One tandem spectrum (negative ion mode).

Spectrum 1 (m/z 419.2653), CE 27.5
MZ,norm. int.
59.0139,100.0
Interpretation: Best ion formula, uncertain: C21H39O8-. (p = 0.89).
Fragment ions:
  59.0139: C2H3O2-

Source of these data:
Study organism: Taxus wallichiana var. chinensis
Acquired on: Q Exactive
Project: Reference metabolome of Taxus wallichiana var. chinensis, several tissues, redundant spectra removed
